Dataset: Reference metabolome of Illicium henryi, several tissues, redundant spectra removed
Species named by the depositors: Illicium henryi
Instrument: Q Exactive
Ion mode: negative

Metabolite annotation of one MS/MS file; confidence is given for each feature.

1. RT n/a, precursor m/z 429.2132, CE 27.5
50-100%: 59.0139 [C2H3O2-]. 0-5%: 71.0140 [C3H3O2-].
What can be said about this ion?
C21H33O9-; most likely C21H34O9 as [M-H]-. No structure assigned.

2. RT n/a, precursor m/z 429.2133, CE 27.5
50-100%: 59.0139 [C2H3O2-]. 0-5%: 71.0139 [C3H3O2-]; 89.0246 [C3H5O3-]; 429.2135 [precursor].
What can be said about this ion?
C21H33O9-; most likely C21H34O9 as [M-H]-. No structure assigned.

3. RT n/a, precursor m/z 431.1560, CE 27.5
50-100%: 59.0138 [C2H3O2-]; 71.0138 [C3H3O2-]; 89.0244 [C3H5O3-]; 431.1565 [precursor]. 20-50%: 73.0295 [C3H5O2-]; 99.0087 [C4H3O3-]; 101.0244 [C4H5O3-]; 119.0501 [C8H7O-]; 149.0457 [C5H9O5-]. 5-20%: 85.0295 [C4H5O2-]; 113.0246 [C5H5O3-]; 119.0353 [C4H7O4-]; 125.0243 [C6H5O3-]; 131.0351 [C5H7O4-]; 191.0562 [C7H11O6-]; 299.1147 [C14H19O7- (C5H8O4 lost)].
Which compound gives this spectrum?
osmanthuside H, C19H28O11, [M-H]-, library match (level 2). SMILES C1(O)C(OCC2OC(OCCc3ccc(O)cc3)C(O)C(O)C2O)OCC1(O)CO The spectrum does not separate it from Darendoside A (OCC1OC(OCCc2ccc(O)cc2)C(OC2OCC(O)(CO)C2O)C(O)C1O). Class: Organooxygen compounds.

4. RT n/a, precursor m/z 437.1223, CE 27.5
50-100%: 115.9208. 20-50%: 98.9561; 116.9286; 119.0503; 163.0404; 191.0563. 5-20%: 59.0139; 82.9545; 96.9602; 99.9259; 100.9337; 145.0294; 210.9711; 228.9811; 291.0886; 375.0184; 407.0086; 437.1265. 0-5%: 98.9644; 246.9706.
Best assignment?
Unassigned.

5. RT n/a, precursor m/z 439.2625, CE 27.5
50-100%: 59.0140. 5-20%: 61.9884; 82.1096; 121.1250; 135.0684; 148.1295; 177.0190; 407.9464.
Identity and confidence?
Unknown.

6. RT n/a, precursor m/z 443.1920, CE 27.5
50-100%: 59.0138 [C2H3O2-]; 443.1924 [precursor]. 20-50%: 71.0137 [C3H3O2-]. 5-20%: 73.0292 [C3H5O2-]; 85.0294 [C4H5O2-]; 89.0242 [C3H5O3-]; 101.0242 [C4H5O3-]; 113.0244 [C5H5O3-]; 119.0344 [C4H7O4-]. 0-5%: 55.0187 [C3H3O-]; 83.0139 [C4H3O2-].
Annotation?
C21H31O10-; most likely C21H32O10 as [M-H]-. No structure assigned. Likely class: Prenol lipids.
Candidates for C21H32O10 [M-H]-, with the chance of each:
  dihydrophaseic acid 4-O-glucoside, CC(C=CC1(O)C2(C)COC1(C)CC(OC1OC(CO)C(O)C(O)C1O)C2)=CC(=O)O, p=16%
  not listed, p=84%

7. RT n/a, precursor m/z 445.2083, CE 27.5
50-100%: 59.0138 [C2H3O2-]; 223.1343 [C13H19O3-]; 283.1554 [C15H23O5- (C6H10O5 lost)]. 5-20%: 57.0345 [C3H5O-]; 71.0138 [C3H3O2-]; 73.0294 [C3H5O2-]; 101.0246 [C4H5O3-]; 221.1550 [C14H21O2-]; 445.2086 [precursor]. 0-5%: 113.0247 [C5H5O3-]; 209.1181 [C12H17O3-].
Identity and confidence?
C21H33O10-; most likely C21H34O10 as [M-H]-. No structure assigned.

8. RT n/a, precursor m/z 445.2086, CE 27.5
50-100%: 59.0139 [C2H3O2-]; 223.1343 [C13H19O3-]. 20-50%: 205.1238 [C13H17O2-]. 5-20%: 57.0344 [C3H5O-]; 71.0137 [C3H3O2-]; 85.0296 [C4H5O2-]; 89.0243 [C3H5O3-]; 101.0241 [C4H5O3-]; 113.0246 [C5H5O3-]; 179.1442 [C12H19O-]; 445.2083 [precursor]. 0-5%: 71.0504 [C4H7O-]; 73.0296 [C3H5O2-].
Best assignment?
Composition C21H33O10-; not identified further. Likely class: Prenol lipids.
